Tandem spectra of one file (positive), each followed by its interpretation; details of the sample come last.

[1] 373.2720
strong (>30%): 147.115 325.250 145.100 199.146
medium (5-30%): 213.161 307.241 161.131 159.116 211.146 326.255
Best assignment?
Ion formula C24H37O3+; adduct and structure open. RT 5.6 min.
Fragment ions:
  m/z 145.100 C11H13+
  m/z 147.115 C11H15+
  m/z 159.116 C12H15+
  m/z 161.131 C12H17+
  m/z 199.146 C15H19+
  m/z 211.146 C16H19+
  m/z 213.161 C16H21+
  m/z 307.241 C23H31+ (loss of CH6O3)
  m/z 325.250 C23H33O+ (loss of CH4O2)

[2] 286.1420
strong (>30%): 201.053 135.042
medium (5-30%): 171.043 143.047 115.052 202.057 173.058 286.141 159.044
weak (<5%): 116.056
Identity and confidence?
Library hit: Piperine; C17H19NO3; [M+H]+; C1CCCN(C(=O)C=CC=Cc2ccc3c(c2)OCO3)C1. No standard was run, so an isomer is possible. RT 5.5 min.
Fragment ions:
  m/z 115.052 C9H7+
  m/z 135.042 C8H7O2+
  m/z 143.047 C10H7O+
  m/z 159.044 C10H7O2+
  m/z 171.043 C11H7O2+
  m/z 173.058 C11H9O2+ (piece *C=CC=Cc1ccc2c(c1)OCO2)
  m/z 201.053 C12H9O3+ (piece *C(=O)C=CC=Cc1ccc2c(c1)OCO2)
  m/z 286.141 precursor

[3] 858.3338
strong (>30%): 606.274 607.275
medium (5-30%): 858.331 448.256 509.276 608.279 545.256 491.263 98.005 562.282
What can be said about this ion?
No annotation. RT 5.0 min.

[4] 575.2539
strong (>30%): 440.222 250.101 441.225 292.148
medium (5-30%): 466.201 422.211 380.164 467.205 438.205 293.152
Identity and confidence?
[M+H]+ of C33H35FN2O6. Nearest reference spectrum para-Hydroxyatorvastatin, CC(C)c1c(C(=O)Nc2ccc(O)cc2)c(-c2ccccc2)c(-c2ccc(F)cc2)n1CCC(O)CC(O)CC(=O)O; the fit is partial, so an isomer is as likely. The isomer ortho-Hydroxyatorvastatin (CC(C)c1c(C(=O)Nc2ccccc2O)c(-c2ccccc2)c(-c2ccc(F)cc2)n1CCC(O)CC(O)CC(=O)O) fits about as well. RT 5.7 min.
Fragment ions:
  m/z 250.101 C17H13FN+
  m/z 292.148 C20H19FN+

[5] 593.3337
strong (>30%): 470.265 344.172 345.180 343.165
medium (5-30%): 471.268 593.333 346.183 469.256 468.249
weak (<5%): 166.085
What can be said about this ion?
C33H45N4O6+; most likely C33H44N4O6 as [M+H]+. No structure assigned. RT 4.1 min.
Fragment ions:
  m/z 343.165 C24H23O2+
  m/z 344.172 C22H22N3O+
  m/z 468.249 C31H34NO3+
  m/z 469.256 C28H37O6+
  m/z 470.265 C31H36NO3+
  m/z 593.333 precursor
Candidates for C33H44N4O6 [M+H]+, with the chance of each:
  Urobilinogen, CCC1=C(C)C(Cc2[nH]c(Cc3[nH]c(CC4NC(=O)C(C)=C4CC)c(C)c3CCC(=O)O)c(CCC(=O)O)c2C)NC1=O (49%)
  CCC1=C(C)C(Cc2[nH]c(Cc3[nH]c(CC4NC(=O)C(CC)=C4C)c(C)c3CCC(=O)O)c(CCC(=O)O)c2C)NC1=O (3%)
  CCC=C(C)C(Cc1[nH]c(C=C2N=C(CC3NC(=O)C(C)=C3CC)C(C)=C2CCC(=O)O)c(CCC(=O)O)c1C)NC=O (3%)
  none of these (45%)

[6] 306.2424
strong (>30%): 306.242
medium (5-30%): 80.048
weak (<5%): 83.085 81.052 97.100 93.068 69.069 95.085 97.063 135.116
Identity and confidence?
Ion formula C19H32NO2+; adduct and structure open. RT 4.6 min.
Fragment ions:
  m/z 80.048 C5H6N+
  m/z 83.085 C6H11+
  m/z 97.100 C7H13+
  m/z 306.242 precursor

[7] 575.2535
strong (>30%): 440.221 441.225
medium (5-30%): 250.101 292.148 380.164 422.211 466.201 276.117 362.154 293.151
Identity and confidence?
Tentative: para-Hydroxyatorvastatin (C33H35FN2O6, [M+H]+), CC(C)c1c(C(=O)Nc2ccc(O)cc2)c(-c2ccccc2)c(-c2ccc(F)cc2)n1CCC(O)CC(O)CC(=O)O, or a close isomer. Ambiguous: ortho-Hydroxyatorvastatin (CC(C)c1c(C(=O)Nc2ccccc2O)c(-c2ccccc2)c(-c2ccc(F)cc2)n1CCC(O)CC(O)CC(=O)O) fits too. RT 5.0 min.
Fragment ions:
  m/z 250.101 C17H13FN+
  m/z 276.117 C19H15FN+
  m/z 292.148 C20H19FN+

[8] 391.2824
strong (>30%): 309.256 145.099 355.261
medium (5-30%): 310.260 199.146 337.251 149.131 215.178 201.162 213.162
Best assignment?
Neutral formula C24H38O4 ([M+H]+); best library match 12-Ketolithocholic acid, SMILES CC(CCC(=O)O)C1CCC2C3CCC4CC(O)CCC4(C)C3CC(=O)C12C. Stereochemistry is not determined. RT 5.6 min.
Fragment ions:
  m/z 145.099 C11H13+
  m/z 149.131 C11H17+
  m/z 199.146 C15H19+
  m/z 201.162 C15H21+
  m/z 213.162 C16H21+
  m/z 215.178 C16H23+
  m/z 309.256 C23H33+ (loss of CH6O4)
  m/z 337.251 C24H33O+ (loss of 3 H2O)
  m/z 355.261 C24H35O2+ (loss of 2 H2O)

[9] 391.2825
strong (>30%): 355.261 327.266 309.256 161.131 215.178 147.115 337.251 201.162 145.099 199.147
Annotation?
C24H38O4, seen as [M+H]+. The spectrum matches 12-Ketolithocholic acid, CC(CCC(=O)O)C1CCC2C3CCC4CC(O)CCC4(C)C3CC(=O)C12C (MSI level 2). A positional isomer or stereoisomer could give the same spectrum. RT 5.4 min.
Fragment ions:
  m/z 145.099 C11H13+
  m/z 147.115 C11H15+
  m/z 161.131 C12H17+
  m/z 199.147 C15H19+
  m/z 201.162 C15H21+
  m/z 215.178 C16H23+
  m/z 309.256 C23H33+ (loss of CH6O4)
  m/z 327.266 C23H35O+ (loss of CH2O2 + H2O)
  m/z 337.251 C24H33O+ (loss of 3 H2O)
  m/z 355.261 C24H35O2+ (loss of 2 H2O)

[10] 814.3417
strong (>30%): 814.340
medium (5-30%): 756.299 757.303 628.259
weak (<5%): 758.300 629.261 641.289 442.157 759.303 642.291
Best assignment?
Unknown. RT 4.7 min.

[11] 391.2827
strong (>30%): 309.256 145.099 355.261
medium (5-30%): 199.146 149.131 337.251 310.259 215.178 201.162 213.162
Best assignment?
Putatively 12-Ketolithocholic acid (C24H38O4, [M+H]+): C12CCC3C(CC(=O)C4(C)C(C(C)CCC(=O)O)CCC34)C1(C)CCC(O)C2. RT 5.6 min.
Fragment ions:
  m/z 145.099 C11H13+
  m/z 149.131 C11H17+
  m/z 199.146 C15H19+
  m/z 201.162 C15H21+
  m/z 213.162 C16H21+
  m/z 215.178 C16H23+
  m/z 309.256 C23H33+ (loss of CH6O4)
  m/z 337.251 C24H33O+ (loss of 3 H2O)
  m/z 355.261 C24H35O2+ (loss of 2 H2O)

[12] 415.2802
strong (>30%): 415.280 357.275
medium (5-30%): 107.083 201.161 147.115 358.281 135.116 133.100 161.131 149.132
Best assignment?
[M+Na]+, C24H40O4, CC(CCC(=O)O)C1CCC2C3C(O)CC4CC(O)CCC4(C)C3CCC12C, ChenoDeoxyCholic acid [level 2] Could also be Isodeoxycholic acid (CC(CCC(=O)O)C1CCC2C3C(O)CC4CCCCC4(C)C3CC(O)C12C). RT 5.5 min.
Fragment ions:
  m/z 107.083 C8H11+
  m/z 133.100 C10H13+
  m/z 135.116 C10H15+
  m/z 147.115 C11H15+
  m/z 149.132 C11H17+
  m/z 161.131 C12H17+
  m/z 201.161 C15H21+
  m/z 415.280 precursor

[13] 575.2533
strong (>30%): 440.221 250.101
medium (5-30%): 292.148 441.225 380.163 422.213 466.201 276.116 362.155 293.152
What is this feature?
[M+H]+ of C33H35FN2O6. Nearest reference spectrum para-Hydroxyatorvastatin, CC(C)c1c(C(=O)Nc2ccc(O)cc2)c(-c2ccccc2)c(-c2ccc(F)cc2)n1CCC(O)CC(O)CC(=O)O; the fit is partial, so an isomer is as likely. The spectrum does not separate it from ortho-Hydroxyatorvastatin (CC(C)c1c(C(=O)Nc2ccccc2O)c(-c2ccccc2)c(-c2ccc(F)cc2)n1CCC(O)CC(O)CC(=O)O). RT 5.0 min.
Fragment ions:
  m/z 250.101 C17H13FN+
  m/z 276.116 C19H15FN+
  m/z 292.148 C20H19FN+
  m/z 362.155 C19H24NO6+

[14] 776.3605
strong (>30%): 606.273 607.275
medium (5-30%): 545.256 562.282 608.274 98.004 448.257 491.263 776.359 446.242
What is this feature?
C40H53N7O5S2, seen as [M+H]+; assigned to Cobicistat, CC(C)c1nc(CN(C)C(=O)NC(CCN2CCOCC2)C(=O)NC(CCC(Cc2ccccc2)NC(=O)OCc2cncs2)Cc2ccccc2)cs1. RT 5.2 min.
Fragment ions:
  m/z 98.004 C4H4NS+ (piece *Cc1cncs1)
  m/z 776.359 precursor
Candidates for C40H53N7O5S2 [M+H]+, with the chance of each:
  Cobicistat, CC(C)c1nc(CN(C)C(=O)NC(CCN2CCOCC2)C(=O)NC(CCC(Cc2ccccc2)NC(=O)OCc2cncs2)Cc2ccccc2)cs1 (93%)
  none of these (7%)

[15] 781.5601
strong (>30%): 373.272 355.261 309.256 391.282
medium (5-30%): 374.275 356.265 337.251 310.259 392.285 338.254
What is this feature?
Ion formula C48H77O8+; adduct and structure open. Likely class: Steroids and steroid derivatives. RT 5.6 min.
Fragment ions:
  m/z 309.256 C23H33+
  m/z 337.251 C24H33O+
  m/z 355.261 C24H35O2+
  m/z 373.272 C24H37O3+
  m/z 391.282 C24H39O4+

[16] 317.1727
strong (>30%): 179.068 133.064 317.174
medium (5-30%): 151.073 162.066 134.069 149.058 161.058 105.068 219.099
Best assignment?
C19H25O4+; most likely C19H24O4 as [M+H]+. No structure assigned. RT 5.5 min.
Fragment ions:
  m/z 105.068 C8H9+
  m/z 133.064 C9H9O+
  m/z 149.058 C9H9O2+
  m/z 151.073 C9H11O2+
  m/z 161.058 C10H9O2+
  m/z 179.068 C10H11O3+
  m/z 219.099 C13H15O3+ (loss of C6H10O)
  m/z 317.174 precursor

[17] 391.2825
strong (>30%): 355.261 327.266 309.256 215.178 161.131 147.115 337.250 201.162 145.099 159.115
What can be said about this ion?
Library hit: 12-Ketolithocholic acid; C24H38O4; [M+H]+; CC(CCC(=O)O)C1CCC2C3CCC4CC(O)CCC4(C)C3CC(=O)C12C. RT 5.4 min.
Fragment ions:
  m/z 145.099 C11H13+
  m/z 147.115 C11H15+
  m/z 159.115 C12H15+
  m/z 161.131 C12H17+
  m/z 201.162 C15H21+
  m/z 215.178 C16H23+
  m/z 309.256 C23H33+ (loss of CH6O4)
  m/z 327.266 C23H35O+ (loss of CH2O2 + H2O)
  m/z 337.250 C24H33O+ (loss of 3 H2O)
  m/z 355.261 C24H35O2+ (loss of 2 H2O)

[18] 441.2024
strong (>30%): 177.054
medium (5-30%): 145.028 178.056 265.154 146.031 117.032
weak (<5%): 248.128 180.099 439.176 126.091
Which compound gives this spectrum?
C24H28N2O6, [M+H]+: Diferuloyl putrescine or an isomer (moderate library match). COc1cc(C=CC(=O)NCCCCNC(=O)C=Cc2ccc(O)c(OC)c2)ccc1O. RT 4.1 min.
Fragment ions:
  m/z 117.032 C8H5O+
  m/z 145.028 C9H5O2+
  m/z 177.054 C10H9O3+
  m/z 265.154 C19H21O+

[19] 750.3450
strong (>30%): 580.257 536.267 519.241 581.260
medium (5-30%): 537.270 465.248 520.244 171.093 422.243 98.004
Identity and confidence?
C38H52N7O5S2+; most likely C38H51N7O5S2 as [M+H]+. No structure assigned. Likely class: Carboxylic acids and derivatives. RT 5.1 min.
Fragment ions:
  m/z 98.004 C4H4NS+
  m/z 171.093 C8H15N2S+
Candidates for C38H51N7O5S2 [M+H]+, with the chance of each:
  CC(C)c1nc(CN(C)C(=O)NC(CCNCCO)C(=O)NC(CCC(Cc2ccccc2)NC(=O)OCc2cncs2)Cc2ccccc2)cs1 (47%)
  none of these (53%)

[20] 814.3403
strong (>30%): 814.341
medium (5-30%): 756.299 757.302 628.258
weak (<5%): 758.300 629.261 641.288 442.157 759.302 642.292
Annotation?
No annotation. RT 4.7 min.

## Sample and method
Organism: Homo sapiens
Instrument: maXis
Preparation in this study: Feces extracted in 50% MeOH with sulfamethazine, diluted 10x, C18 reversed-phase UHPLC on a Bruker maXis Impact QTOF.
Material: feces
Extract: 50% methanol
Clinical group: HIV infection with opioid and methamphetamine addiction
Treatment: no buffer
Method: C18 RP-UHPLC, Bruker maXis Impact
Dataset: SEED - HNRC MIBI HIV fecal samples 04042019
